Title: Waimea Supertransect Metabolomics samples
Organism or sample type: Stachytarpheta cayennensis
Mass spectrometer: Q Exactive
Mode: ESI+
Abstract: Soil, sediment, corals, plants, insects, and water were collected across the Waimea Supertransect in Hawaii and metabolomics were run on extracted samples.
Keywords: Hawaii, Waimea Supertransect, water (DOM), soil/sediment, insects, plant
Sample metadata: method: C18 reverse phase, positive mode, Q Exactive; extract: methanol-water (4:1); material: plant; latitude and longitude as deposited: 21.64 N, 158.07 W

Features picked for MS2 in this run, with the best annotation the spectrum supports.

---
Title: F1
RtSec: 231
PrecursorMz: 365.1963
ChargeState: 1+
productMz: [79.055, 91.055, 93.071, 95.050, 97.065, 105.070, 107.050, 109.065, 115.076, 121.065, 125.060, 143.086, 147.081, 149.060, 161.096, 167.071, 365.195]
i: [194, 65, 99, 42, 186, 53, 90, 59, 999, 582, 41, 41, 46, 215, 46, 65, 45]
ion: ["C6H7+", "C7H7+", "C7H9+", "C6H7O+", "C6H9O+", "C8H9+", "C7H7O+", "C7H9O+", "C6H11O2+", "C8H9O+", "C7H9O2+", "C11H11+", "C10H11O+", "C9H9O2+", "C11H13O+", "C9H11O3+ (C11H18O3 lost)", "C20H29O6+ (precursor)"]
-> Composition C20H29O6+; not identified further. (p = 0.99)

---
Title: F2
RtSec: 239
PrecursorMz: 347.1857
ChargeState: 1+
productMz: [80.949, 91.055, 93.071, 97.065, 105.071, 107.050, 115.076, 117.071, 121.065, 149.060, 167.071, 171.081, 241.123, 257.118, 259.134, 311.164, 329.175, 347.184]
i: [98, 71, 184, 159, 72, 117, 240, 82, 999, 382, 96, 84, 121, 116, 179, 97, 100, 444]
ion: [null, "C7H7+", "C7H9+", "C6H9O+", "C8H9+", "C7H7O+", "C6H11O2+", "C9H9+", "C8H9O+", "C9H9O2+ (C11H18O3 lost)", "C9H11O3+ (C11H16O2 lost)", "C12H11O+ (C8H16O4 lost)", "C16H17O2+ (C4H10O3 lost)", "C16H17O3+ (C4H10O2 lost)", "C16H19O3+ (C4H8O2 lost)", null, "C20H25O4+ (H2O lost)", "C20H27O5+ (precursor)"]
-> Composition C20H27O5+; not identified further. (p = 1.00)

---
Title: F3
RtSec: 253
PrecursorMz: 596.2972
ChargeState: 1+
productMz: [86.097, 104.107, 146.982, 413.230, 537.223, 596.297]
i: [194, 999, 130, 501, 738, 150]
ion: ["C5H12N+", "C5H14NO+", "C2H5NaO4P+", null, "C25H39NaO9P+ (C3H9N lost)", "C28H48NNaO9P+ (precursor)"]
-> Ion C28H48NNaO9P+, likely [M+Na]+ of C28H48NO9P; structure open. Class: Glycerophospholipids. (p = 0.98)

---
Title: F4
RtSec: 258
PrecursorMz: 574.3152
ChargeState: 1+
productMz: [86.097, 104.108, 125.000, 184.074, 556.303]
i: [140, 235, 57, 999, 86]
ion: ["C5H12N+", "C5H14NO+", "C2H6O4P+", "C5H15NO4P+", null]
-> Ion C28H49NO9P+, likely [M+H]+ of C28H48NO9P; structure open. (p = 0.91)

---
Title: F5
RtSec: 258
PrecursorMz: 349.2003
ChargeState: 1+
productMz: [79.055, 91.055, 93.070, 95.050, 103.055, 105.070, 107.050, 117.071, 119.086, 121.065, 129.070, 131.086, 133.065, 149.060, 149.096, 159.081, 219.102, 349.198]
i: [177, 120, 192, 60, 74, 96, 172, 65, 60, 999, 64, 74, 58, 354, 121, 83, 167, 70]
ion: ["C6H7+", "C7H7+", "C7H9+", "C6H7O+", "C8H7+", "C8H9+", "C7H7O+", "C9H9+", "C9H11+", "C8H9O+", "C10H9+", "C10H11+", "C9H9O+", "C9H9O2+", "C10H13O+", "C11H11O+ (C9H18O4 lost)", "C13H15O3+ (C7H14O2 lost)", "C20H29O5+ (precursor)"]
-> Composition C20H29O5+; not identified further. (p = 1.00)

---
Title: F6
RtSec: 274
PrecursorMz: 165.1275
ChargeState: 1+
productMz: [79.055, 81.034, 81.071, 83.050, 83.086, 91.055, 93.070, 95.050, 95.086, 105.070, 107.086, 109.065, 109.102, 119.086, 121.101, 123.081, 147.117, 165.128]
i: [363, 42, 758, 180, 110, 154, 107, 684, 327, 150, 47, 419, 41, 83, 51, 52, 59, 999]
ion: ["C6H7+ (C5H10O lost)", "C5H5O+ (C6H12 lost)", "C6H9+ (C5H8O lost)", "C5H7O+ (C6H10 lost)", "C6H11+ (C5H6O lost)", "C7H7+ (C4H10O lost)", "C7H9+ (C4H8O lost)", "C6H7O+ (C5H10 lost)", "C7H11+ (C4H6O lost)", "C8H9+ (C3H8O lost)", "C8H11+ (C3H6O lost)", "C7H9O+ (C4H8 lost)", "C8H13+ (C3H4O lost)", "C9H11+ (C2H6O lost)", "C9H13+ (C2H4O lost)", "C8H11O+ (C3H6 lost)", "C11H15+ (H2O lost)", "C11H17O+ (precursor)"]
-> Composition C11H17O+; not identified further. (p = 1.00)

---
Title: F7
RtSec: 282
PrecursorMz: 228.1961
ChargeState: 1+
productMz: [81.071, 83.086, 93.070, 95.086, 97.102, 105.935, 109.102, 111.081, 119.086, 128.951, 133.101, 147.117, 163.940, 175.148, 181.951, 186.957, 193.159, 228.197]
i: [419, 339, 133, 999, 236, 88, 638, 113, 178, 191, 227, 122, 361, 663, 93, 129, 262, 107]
ion: ["C6H9+ (C7H17NO2 lost)", "C6H11+ (C7H15NO2 lost)", "C7H9+ (C6H17NO2 lost)", "C7H11+ (C6H15NO2 lost)", "C7H13+ (C6H13NO2 lost)", null, "C8H13+ (C5H13NO2 lost)", "C7H11O+ (C6H15NO lost)", "C9H11+ (C4H15NO2 lost)", null, "C10H13+ (C3H13NO2 lost)", "C11H15+ (C2H11NO2 lost)", null, "C13H19+ (2 H2O + NH3 lost)", null, null, "C13H21O+ (H2O + NH3 lost)", "C13H26NO2+ (precursor)"]
-> Composition C13H26NO2+; not identified further. Class: Fatty Acyls. (p = 1.00)

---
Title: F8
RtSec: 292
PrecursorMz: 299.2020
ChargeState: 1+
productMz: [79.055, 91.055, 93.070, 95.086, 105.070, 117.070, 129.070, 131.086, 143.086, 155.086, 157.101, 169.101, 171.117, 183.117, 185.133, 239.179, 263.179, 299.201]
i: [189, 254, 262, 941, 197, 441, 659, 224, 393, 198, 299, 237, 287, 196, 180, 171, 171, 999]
ion: ["C6H7+", "C7H7+", "C7H9+", "C7H11+", "C8H9+ (C12H18O2 lost)", "C9H9+ (C11H18O2 lost)", "C10H9+ (C10H18O2 lost)", "C10H11+ (C10H16O2 lost)", "C11H11+ (C9H16O2 lost)", "C12H11+ (C8H16O2 lost)", "C12H13+ (C8H14O2 lost)", "C13H13+ (C7H14O2 lost)", "C13H15+ (C7H12O2 lost)", "C14H15+ (C6H12O2 lost)", "C14H17+ (C6H10O2 lost)", "C18H23+ (C2H4O2 lost)", null, "C20H27O2+ (precursor)"]
-> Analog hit: FA 20:5;O | [M+H-H2O]+ | delta -2.0157 | -H2. Ion formula C20H27O2+. The scaffold is a hypothesis.

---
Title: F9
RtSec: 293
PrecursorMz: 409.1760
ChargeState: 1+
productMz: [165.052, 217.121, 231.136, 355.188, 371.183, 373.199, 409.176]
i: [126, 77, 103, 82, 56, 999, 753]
ion: ["C7H10NaO3+", "C12H18NaO2+ (C8H13ClO3 lost)", "C13H20NaO2+ (C7H11ClO3 lost)", null, null, "C20H30NaO5+ (HCl lost)", "C20H31ClNaO5+ (precursor)"]
-> Ion C20H31ClNaO5+, likely [M+Na]+ of C20H31ClO5; structure open. (p = 0.99)

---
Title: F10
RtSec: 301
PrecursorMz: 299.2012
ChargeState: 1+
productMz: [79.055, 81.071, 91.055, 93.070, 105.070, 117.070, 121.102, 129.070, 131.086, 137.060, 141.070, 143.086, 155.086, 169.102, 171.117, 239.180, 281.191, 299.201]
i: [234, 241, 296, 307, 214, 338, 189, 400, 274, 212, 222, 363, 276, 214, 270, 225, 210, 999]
ion: ["C6H7+", "C6H9+", "C7H7+", "C7H9+", "C8H9+ (C12H18O2 lost)", "C9H9+ (C11H18O2 lost)", "C9H13+ (C11H14O2 lost)", "C10H9+ (C10H18O2 lost)", "C10H11+ (C10H16O2 lost)", "C8H9O2+ (C12H18 lost)", "C11H9+ (C9H18O2 lost)", "C11H11+ (C9H16O2 lost)", "C12H11+ (C8H16O2 lost)", "C13H13+ (C7H14O2 lost)", "C13H15+ (C7H12O2 lost)", "C18H23+ (C2H4O2 lost)", "C20H25O+ (H2O lost)", "C20H27O2+ (precursor)"]
-> Composition C20H27O2+; not identified further. (p = 1.00)

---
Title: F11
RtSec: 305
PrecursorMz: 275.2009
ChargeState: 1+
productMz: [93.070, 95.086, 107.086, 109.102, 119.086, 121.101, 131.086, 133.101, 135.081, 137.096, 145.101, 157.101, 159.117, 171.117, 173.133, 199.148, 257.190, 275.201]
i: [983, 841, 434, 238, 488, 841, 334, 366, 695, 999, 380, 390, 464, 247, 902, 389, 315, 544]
ion: ["C7H9+ (C11H18O2 lost)", "C7H11+ (C11H16O2 lost)", "C8H11+ (C10H16O2 lost)", "C8H13+ (C10H14O2 lost)", "C9H11+ (C9H16O2 lost)", "C9H13+ (C9H14O2 lost)", "C10H11+ (C8H16O2 lost)", "C10H13+ (C8H14O2 lost)", "C9H11O+ (C9H16O lost)", "C9H13O+ (C9H14O lost)", "C11H13+ (C7H14O2 lost)", "C12H13+ (C6H14O2 lost)", "C12H15+ (C6H12O2 lost)", "C13H15+ (C5H12O2 lost)", "C13H17+ (C5H10O2 lost)", "C15H19+ (C3H8O2 lost)", null, "C18H27O2+ (precursor)"]
-> Composition C18H27O2+; not identified further. Class: Prenol lipids. (p = 1.00)

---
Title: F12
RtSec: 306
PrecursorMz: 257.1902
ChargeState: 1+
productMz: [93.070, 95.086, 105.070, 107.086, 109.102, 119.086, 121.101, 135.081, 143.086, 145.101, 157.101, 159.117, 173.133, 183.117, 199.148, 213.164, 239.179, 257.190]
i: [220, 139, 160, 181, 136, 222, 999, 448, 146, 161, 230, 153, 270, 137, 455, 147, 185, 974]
ion: ["C7H9+ (C11H16O lost)", "C7H11+ (C11H14O lost)", "C8H9+ (C10H16O lost)", "C8H11+ (C10H14O lost)", "C8H13+ (C10H12O lost)", "C9H11+ (C9H14O lost)", "C9H13+ (C9H12O lost)", "C9H11O+ (C9H14 lost)", "C11H11+ (C7H14O lost)", "C11H13+ (C7H12O lost)", "C12H13+ (C6H12O lost)", "C12H15+ (C6H10O lost)", "C13H17+ (C5H8O lost)", "C14H15+ (C4H10O lost)", "C15H19+ (C3H6O lost)", "C16H21+ (C2H4O lost)", "C18H23+ (H2O lost)", "C18H25O+ (precursor)"]
-> Composition C18H25O+; not identified further. Class: Prenol lipids. (p = 1.00)

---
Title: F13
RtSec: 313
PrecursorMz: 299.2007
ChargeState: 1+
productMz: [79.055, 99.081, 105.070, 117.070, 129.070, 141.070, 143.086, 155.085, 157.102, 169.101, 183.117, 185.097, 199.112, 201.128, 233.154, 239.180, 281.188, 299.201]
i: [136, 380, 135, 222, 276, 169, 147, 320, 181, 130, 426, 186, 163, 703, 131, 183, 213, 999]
ion: ["C6H7+", "C6H11O+", "C8H9+ (C12H18O2 lost)", "C9H9+ (C11H18O2 lost)", "C10H9+ (C10H18O2 lost)", "C11H9+ (C9H18O2 lost)", "C11H11+ (C9H16O2 lost)", "C12H11+ (C8H16O2 lost)", "C12H13+ (C8H14O2 lost)", "C13H13+ (C7H14O2 lost)", "C14H15+ (C6H12O2 lost)", "C13H13O+ (C7H14O lost)", "C14H15O+ (C6H12O lost)", "C14H17O+ (C6H10O lost)", "C15H21O2+ (C5H6 lost)", "C18H23+ (C2H4O2 lost)", null, "C20H27O2+ (precursor)"]
-> Composition C20H27O2+; not identified further. (p = 1.00)

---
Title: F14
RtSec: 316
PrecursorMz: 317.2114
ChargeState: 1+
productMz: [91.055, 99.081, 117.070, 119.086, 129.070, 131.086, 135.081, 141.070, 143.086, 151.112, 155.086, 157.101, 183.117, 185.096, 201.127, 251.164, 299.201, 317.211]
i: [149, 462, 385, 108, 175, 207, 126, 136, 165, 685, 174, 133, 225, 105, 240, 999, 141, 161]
ion: ["C7H7+", "C6H11O+", "C9H9+", "C9H11+ (C11H18O3 lost)", "C10H9+ (C10H20O3 lost)", "C10H11+ (C10H18O3 lost)", "C9H11O+ (C11H18O2 lost)", "C11H9+ (C9H20O3 lost)", "C11H11+ (C9H18O3 lost)", "C10H15O+ (C10H14O2 lost)", "C12H11+ (C8H18O3 lost)", "C12H13+ (C8H16O3 lost)", "C14H15+ (C6H14O3 lost)", "C13H13O+ (C7H16O2 lost)", "C14H17O+ (C6H12O2 lost)", "C15H23O3+ (C5H6 lost)", "C20H27O2+ (H2O lost)", "C20H29O3+ (precursor)"]
-> Composition C20H29O3+; not identified further. (p = 1.00)

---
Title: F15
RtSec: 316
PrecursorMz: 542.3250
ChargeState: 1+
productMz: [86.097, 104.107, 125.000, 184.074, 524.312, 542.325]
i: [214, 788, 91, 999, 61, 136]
ion: ["C5H12N+", "C5H14NO+", "C2H6O4P+", "C5H15NO4P+", null, "C28H49NO7P+ (precursor)"]
-> Fragments are those of a lysophosphatidylcholine. Mass fits LPC 20:5, C28H48NO7P, as [M+H]+.

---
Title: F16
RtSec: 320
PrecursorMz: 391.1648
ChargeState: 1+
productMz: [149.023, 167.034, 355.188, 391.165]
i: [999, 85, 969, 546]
ion: ["C8H5O3+", "C8H7O4+", "C20H28NaO4+ (HCl lost)", "C20H29ClNaO4+ (precursor)"]
-> Ion C20H29ClNaO4+, likely [M+Na]+ of C20H29ClO4; structure open. (p = 0.98)

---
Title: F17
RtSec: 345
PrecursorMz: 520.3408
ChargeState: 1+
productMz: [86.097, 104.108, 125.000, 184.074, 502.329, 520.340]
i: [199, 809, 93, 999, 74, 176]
ion: ["C5H12N+", "C5H14NO+", "C2H6O4P+", "C5H15NO4P+", "C26H49NO6P+ (H2O lost)", "C26H51NO7P+ (precursor)"]
-> Level 3: LPC 18:2 | C26H50NO7P | [M+H]+. The chain is known only by its carbons and double bonds.

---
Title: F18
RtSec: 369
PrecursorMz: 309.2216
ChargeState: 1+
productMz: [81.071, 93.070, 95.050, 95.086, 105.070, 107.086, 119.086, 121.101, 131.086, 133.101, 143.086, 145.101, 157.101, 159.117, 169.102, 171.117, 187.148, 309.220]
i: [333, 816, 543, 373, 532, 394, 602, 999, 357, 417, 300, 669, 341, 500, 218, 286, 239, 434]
ion: ["C6H9+", "C7H9+", "C6H7O+", "C7H11+", "C8H9+", "C8H11+", "C9H11+ (C13H18O lost)", "C9H13+ (C13H16O lost)", "C10H11+ (C12H18O lost)", "C10H13+ (C12H16O lost)", "C11H11+ (C11H18O lost)", "C11H13+ (C11H16O lost)", "C12H13+ (C10H16O lost)", "C12H15+ (C10H14O lost)", "C13H13+ (C9H16O lost)", "C13H15+ (C9H14O lost)", "C14H19+ (C8H10O lost)", "C22H29O+ (precursor)"]
-> Composition C22H29O+; not identified further. (p = 0.97)

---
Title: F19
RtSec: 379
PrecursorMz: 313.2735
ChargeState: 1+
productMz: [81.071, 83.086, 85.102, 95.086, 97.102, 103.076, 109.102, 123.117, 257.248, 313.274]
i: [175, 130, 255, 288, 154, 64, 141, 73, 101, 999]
ion: ["C6H9+", "C6H11+", "C6H13+", "C7H11+", "C7H13+", "C5H11O2+", "C8H13+", "C9H15+ (C10H22O3 lost)", "C16H33O2+ (C3H4O lost)", "C19H37O3+ (precursor)"]
-> Composition C19H37O3+; not identified further. Class: Glycerolipids. (p = 1.00)

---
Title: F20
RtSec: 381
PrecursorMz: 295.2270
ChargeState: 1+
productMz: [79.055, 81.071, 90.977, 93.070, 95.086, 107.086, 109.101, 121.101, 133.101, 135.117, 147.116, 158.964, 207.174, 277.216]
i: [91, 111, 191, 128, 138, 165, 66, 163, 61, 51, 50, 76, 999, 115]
ion: ["C6H7+", "C6H9+", null, "C7H9+", "C7H11+", "C8H11+ (C10H20O3 lost)", "C8H13+ (C10H18O3 lost)", "C9H13+ (C9H18O3 lost)", "C10H13+ (C8H18O3 lost)", "C10H15+ (C8H16O3 lost)", "C11H15+ (C7H16O3 lost)", null, "C14H23O+ (C4H8O2 lost)", "C18H29O2+ (H2O lost)"]
-> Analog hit: 3,7,11,15-tetramethylhexadeca-1,6,10,14-tetraene-3,5,9-triol | C=CC(C)(O)CC(O)C=C(C)CC(O)C=C(C)CCC=C(C)C | [M+H]+ | delta -28.0313 | -C2H4. That gives C18H30O3 ([M+H]+). The link is tentative.
